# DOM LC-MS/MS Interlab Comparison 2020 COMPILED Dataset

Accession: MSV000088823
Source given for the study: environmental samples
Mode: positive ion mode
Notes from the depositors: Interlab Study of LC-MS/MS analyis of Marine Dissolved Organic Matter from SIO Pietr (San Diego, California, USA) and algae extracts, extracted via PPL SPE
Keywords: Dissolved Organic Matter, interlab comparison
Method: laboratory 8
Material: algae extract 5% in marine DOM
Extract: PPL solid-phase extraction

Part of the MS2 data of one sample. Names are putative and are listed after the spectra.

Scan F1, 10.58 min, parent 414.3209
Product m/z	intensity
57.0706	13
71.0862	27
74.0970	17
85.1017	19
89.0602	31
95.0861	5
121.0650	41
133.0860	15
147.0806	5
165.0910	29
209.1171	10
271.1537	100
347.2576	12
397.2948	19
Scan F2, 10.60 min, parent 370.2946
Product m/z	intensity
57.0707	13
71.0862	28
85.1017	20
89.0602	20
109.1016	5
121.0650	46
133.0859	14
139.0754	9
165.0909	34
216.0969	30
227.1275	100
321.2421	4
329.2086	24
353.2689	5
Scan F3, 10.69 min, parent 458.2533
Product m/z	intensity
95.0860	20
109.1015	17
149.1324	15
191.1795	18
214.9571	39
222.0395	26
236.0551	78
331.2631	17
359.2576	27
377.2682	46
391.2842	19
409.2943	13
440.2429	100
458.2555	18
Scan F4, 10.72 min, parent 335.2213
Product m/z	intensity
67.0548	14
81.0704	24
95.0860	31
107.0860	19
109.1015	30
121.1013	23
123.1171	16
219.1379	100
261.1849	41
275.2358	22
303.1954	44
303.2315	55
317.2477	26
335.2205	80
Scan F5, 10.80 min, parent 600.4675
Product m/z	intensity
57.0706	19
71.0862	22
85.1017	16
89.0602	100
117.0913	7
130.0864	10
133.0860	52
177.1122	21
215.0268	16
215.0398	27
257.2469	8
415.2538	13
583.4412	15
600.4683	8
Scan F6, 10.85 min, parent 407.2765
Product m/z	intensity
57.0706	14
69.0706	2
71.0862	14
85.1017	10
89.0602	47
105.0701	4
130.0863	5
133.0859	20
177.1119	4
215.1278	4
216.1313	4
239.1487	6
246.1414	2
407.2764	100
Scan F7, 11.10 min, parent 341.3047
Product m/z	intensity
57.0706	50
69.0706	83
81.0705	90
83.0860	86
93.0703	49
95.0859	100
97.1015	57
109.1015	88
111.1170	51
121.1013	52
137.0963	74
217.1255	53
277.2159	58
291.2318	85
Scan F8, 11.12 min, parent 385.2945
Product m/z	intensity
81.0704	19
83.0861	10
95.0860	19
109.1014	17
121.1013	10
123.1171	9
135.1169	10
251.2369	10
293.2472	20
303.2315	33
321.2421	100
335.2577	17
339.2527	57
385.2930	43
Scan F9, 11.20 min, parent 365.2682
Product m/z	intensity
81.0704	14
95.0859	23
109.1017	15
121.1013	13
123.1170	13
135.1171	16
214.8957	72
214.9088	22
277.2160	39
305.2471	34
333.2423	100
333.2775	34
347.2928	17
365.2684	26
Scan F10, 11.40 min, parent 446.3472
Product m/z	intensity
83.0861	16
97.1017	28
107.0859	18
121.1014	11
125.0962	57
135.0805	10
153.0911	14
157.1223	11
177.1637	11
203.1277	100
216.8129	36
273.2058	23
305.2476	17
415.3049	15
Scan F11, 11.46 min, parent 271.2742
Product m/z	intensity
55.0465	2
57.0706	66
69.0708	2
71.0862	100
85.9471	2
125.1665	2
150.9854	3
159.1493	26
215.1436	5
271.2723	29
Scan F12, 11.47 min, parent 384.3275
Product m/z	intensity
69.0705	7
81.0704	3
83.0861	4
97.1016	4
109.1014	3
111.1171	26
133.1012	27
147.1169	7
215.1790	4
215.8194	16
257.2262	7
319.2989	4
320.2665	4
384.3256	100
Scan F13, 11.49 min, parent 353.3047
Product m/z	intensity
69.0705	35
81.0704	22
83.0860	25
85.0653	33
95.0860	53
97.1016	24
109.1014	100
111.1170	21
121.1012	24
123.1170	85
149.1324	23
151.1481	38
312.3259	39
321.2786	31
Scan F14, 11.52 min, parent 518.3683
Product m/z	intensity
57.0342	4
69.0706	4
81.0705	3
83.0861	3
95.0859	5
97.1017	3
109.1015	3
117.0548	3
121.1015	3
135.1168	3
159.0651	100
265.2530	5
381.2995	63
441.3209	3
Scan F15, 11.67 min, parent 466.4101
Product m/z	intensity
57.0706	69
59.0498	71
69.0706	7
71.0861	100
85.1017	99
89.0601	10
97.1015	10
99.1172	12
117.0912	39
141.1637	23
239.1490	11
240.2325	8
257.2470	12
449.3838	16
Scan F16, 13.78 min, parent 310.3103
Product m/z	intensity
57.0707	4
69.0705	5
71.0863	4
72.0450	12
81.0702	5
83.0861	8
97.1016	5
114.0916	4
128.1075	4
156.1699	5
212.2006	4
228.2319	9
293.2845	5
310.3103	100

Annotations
F1 (414.3209): Composition C23H44NO5+; not identified further.
Peak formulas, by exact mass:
  57.0706: C4H9+
  71.0862: C5H11+
  85.1017: C6H13+
  95.0861: C7H11+
  121.0650: C8H9O+
  147.0806: C10H11O+
  165.0910: C10H13O2+
  209.1171: C12H17O3+
  271.1537: C14H23O5+
  397.2948: C23H41O5+ (NH3 lost)
F2 (370.2946): Likely formula C21H36O4 ([M+NH4]+, ion C21H40NO4+). Likely class: Phenol ethers. Confidence 0.94.
Peak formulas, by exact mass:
  57.0707: C4H9+
  71.0862: C5H11+
  85.1017: C6H13+
  109.1016: C8H13+
  121.0650: C8H9O+
  139.0754: C8H11O2+
  165.0909: C10H13O2+
  227.1275: C12H19O4+
  321.2421: C20H33O3+ (CH7NO lost)
  353.2689: C21H37O4+ (NH3 lost)
Chance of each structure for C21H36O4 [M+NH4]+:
  CCCCCCC(C)(C)c1ccc(OCCOCCOCCO)cc1, p=0.29
  not listed, p=0.71
F3 (458.2533): Composition C26H36NO6+; not identified further. Confidence 0.99.
Peak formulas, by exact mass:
  95.0860: C7H11+
  109.1015: C8H13+
  149.1324: C11H17+
  191.1795: C14H23+
  222.0395: C10H8NO5+
  236.0551: C11H10NO5+
  440.2429: C26H34NO5+ (H2O lost)
  458.2555: C26H36NO6+ (precursor)
F4 (335.2213): Composition C20H31O4+; not identified further. Confidence 1.00.
Peak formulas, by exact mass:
  67.0548: C5H7+
  81.0704: C6H9+
  95.0860: C7H11+
  107.0860: C8H11+
  109.1015: C8H13+
  121.1013: C9H13+
  123.1171: C9H15+
  219.1379: C14H19O2+
  261.1849: C17H25O2+ (C3H6O2 lost)
  303.1954: C19H27O3+ (CH4O lost)
  335.2205: C20H31O4+ (precursor)
F5 (600.4675): Composition C30H66NO10+; not identified further. Likely class: Organooxygen compounds.
Peak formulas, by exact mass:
  57.0706: C4H9+
  71.0862: C5H11+
  85.1017: C6H13+
  89.0602: C4H9O2+
  117.0913: C6H13O2+
  133.0860: C6H13O3+
  177.1122: C8H17O4+
  215.0398: C5H11O9+
  415.2538: C18H39O10+
  583.4412: C30H63O10+ (NH3 lost)
  600.4683: C30H66NO10+ (precursor)
F6 (407.2765): Likely formula C22H40O5 ([M+Na]+, ion C22H40NaO5+). This ion alone may not settle the call.
Peak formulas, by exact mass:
  57.0706: C4H9+
  69.0706: C5H9+
  71.0862: C5H11+
  85.1017: C6H13+
  105.0701: C8H9+
  215.1278: C11H19O4+
  407.2764: C22H40NaO5+ (precursor)
F7 (341.3047): Likely formula C21H40O3 ([M+H]+, ion C21H41O3+).
Peak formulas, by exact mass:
  57.0706: C4H9+
  69.0706: C5H9+
  81.0705: C6H9+
  83.0860: C6H11+
  93.0703: C7H9+
  95.0859: C7H11+
  97.1015: C7H13+
  109.1015: C8H13+
  111.1170: C8H15+
  121.1013: C9H13+
  137.0963: C9H13O+
F8 (385.2945): Composition C22H41O5+; not identified further. Confidence 0.99.
Peak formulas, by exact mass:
  81.0704: C6H9+
  83.0861: C6H11+
  95.0860: C7H11+
  109.1014: C8H13+
  121.1013: C9H13+
  123.1171: C9H15+
  135.1169: C10H15+
  251.2369: C17H31O+
  293.2472: C19H33O2+ (C3H8O3 lost)
  303.2315: C20H31O2+ (C2H10O3 lost)
  321.2421: C20H33O3+ (C2H8O2 lost)
  335.2577: C21H35O3+ (CH6O2 lost)
  339.2527: C20H35O4+ (C2H6O lost)
  385.2930: C22H41O5+ (precursor)
F9 (365.2682): Composition C22H37O4+; not identified further.
Peak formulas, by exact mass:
  81.0704: C6H9+
  95.0859: C7H11+
  109.1017: C8H13+
  121.1013: C9H13+
  123.1170: C9H15+
  135.1171: C10H15+
  277.2160: C18H29O2+ (C4H8O2 lost)
  305.2471: C20H33O2+ (C2H4O2 lost)
  333.2423: C21H33O3+ (CH4O lost)
  365.2684: C22H37O4+ (precursor)
F10 (446.3472): Likely formula C24H44O6 ([M+NH4]+, ion C24H48NO6+). Likely class: Fatty Acyls.
Peak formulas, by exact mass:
  83.0861: C6H11+
  97.1017: C7H13+
  107.0859: C8H11+
  121.1014: C9H13+
  125.0962: C8H13O+
  135.0805: C9H11O+
  153.0911: C9H13O2+
  157.1223: C9H17O2+
  177.1637: C13H21+
  203.1277: C10H19O4+
  273.2058: C15H29O4+
Chance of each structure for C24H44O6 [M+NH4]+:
  O=C(O)CCCCCCCCCCCCCOC(=O)CCCCCCCCC(=O)O (in silico), p=0.12
  not listed, p=0.88
F11 (271.2742): Likely formula C16H34N2O ([M+H]+, ion C16H35N2O+). Likely class: Organonitrogen compounds.
Peak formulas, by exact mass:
  57.0706: C4H9+
  71.0862: C5H11+
  159.1493: C8H19N2O+
  271.2723: C16H35N2O+ (precursor)
Chance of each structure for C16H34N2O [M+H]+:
  N,N-dioctylnitrous amide, CCCCCCCCN(CCCCCCCC)N=O, p=0.39
  N,N-bis(2-ethylhexyl)nitrous amide, CCCCC(CC)CN(CC(CC)CCCC)N=O, p=0.11
  not listed, p=0.50
F12 (384.3275): Composition C26H42NO+; not identified further. Confidence 0.99.
Peak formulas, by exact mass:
  69.0705: C5H9+
  81.0704: C6H9+
  83.0861: C6H11+
  97.1016: C7H13+
  109.1014: C8H13+
  111.1171: C8H15+
  133.1012: C10H13+
  147.1169: C11H15+
  215.1790: C16H23+
  257.2262: C19H29+
  384.3256: C26H42NO+ (precursor)
F13 (353.3047): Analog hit: MG 16:1 | [M+H-H2O]+ | delta +42.0470 | +C3H6. Ion formula C22H41O3+. The formula is firmer than the structure.
Peak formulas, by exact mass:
  69.0705: C5H9+
  81.0704: C6H9+
  83.0860: C6H11+
  85.0653: C5H9O+
  95.0860: C7H11+
  97.1016: C7H13+
  109.1014: C8H13+
  111.1170: C8H15+
  121.1012: C9H13+
  123.1170: C9H15+
  149.1324: C11H17+
  151.1481: C11H19+
F14 (518.3683): Likely formula C27H48O8 ([M+NH4]+, ion C27H52NO8+).
Peak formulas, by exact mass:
  57.0342: C3H5O+
  95.0859: C7H11+
  159.0651: C7H11O4+
  265.2530: C18H33O+
  381.2995: C23H41O4+
Chance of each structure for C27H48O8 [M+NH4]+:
  2,3-diacetyloxypropyl 12-acetyloxyoctadecanoate, CCCCCCC(CCCCCCCCCCC(=O)OCC(COC(C)=O)OC(C)=O)OC(C)=O, p=0.45
  1,3-diacetyloxypropan-2-yl 12-acetyloxyoctadecanoate, CCCCCCC(CCCCCCCCCCC(=O)OC(COC(C)=O)COC(C)=O)OC(C)=O, p=0.07
  CCCCCCCC(CCCCCCCCCC(=O)OCC(COC(C)=O)OC(C)=O)OC(C)=O, p=0.06
  2,3-diacetyloxypropyl 9-acetyloxyoctadecanoate, CCCCCCCCCC(CCCCCCCC(=O)OCC(COC(C)=O)OC(C)=O)OC(C)=O, p=0.04
  1,3-diacetyloxypropan-2-yl 10-acetyloxyoctadecanoate, CCCCCCCCC(CCCCCCCCC(=O)OC(COC(C)=O)COC(C)=O)OC(C)=O, p=0.03
  not listed, p=0.35
F15 (466.4101): Likely formula C25H52O6 ([M+NH4]+, ion C25H56NO6+). Likely class: Organooxygen compounds. Confidence 0.98.
Peak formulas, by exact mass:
  57.0706: C4H9+
  59.0498: C3H7O+
  69.0706: C5H9+
  71.0861: C5H11+
  85.1017: C6H13+
  97.1015: C7H13+
  99.1172: C7H15+
  117.0912: C6H13O2+
  141.1637: C10H21+
  239.1490: C10H23O6+
  240.2325: C15H30NO+
  449.3838: C25H53O6+ (NH3 lost)
Chance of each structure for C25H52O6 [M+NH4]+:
  CCCCCCCCCCOC(C)COC(C)COC(C)COC(C)COC(C)CO, p=0.17
  CCCCCCCCCCOCC(C)OCC(C)OCC(C)OCC(C)OCC(C)O (in silico), p=0.16
  not listed, p=0.67
F16 (310.3103): Composition C20H40NO+; not identified further. Possibly formed in the source.
Peak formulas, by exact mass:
  57.0707: C4H9+
  69.0705: C5H9+
  71.0863: C5H11+
  72.0450: C3H6NO+
  81.0702: C6H9+
  83.0861: C6H11+
  97.1016: C7H13+
  114.0916: C6H12NO+
  128.1075: C7H14NO+
  212.2006: C13H26NO+ (C7H14 lost)
  228.2319: C14H30NO+ (C6H10 lost)
  293.2845: C20H37O+ (NH3 lost)
  310.3103: C20H40NO+ (precursor)
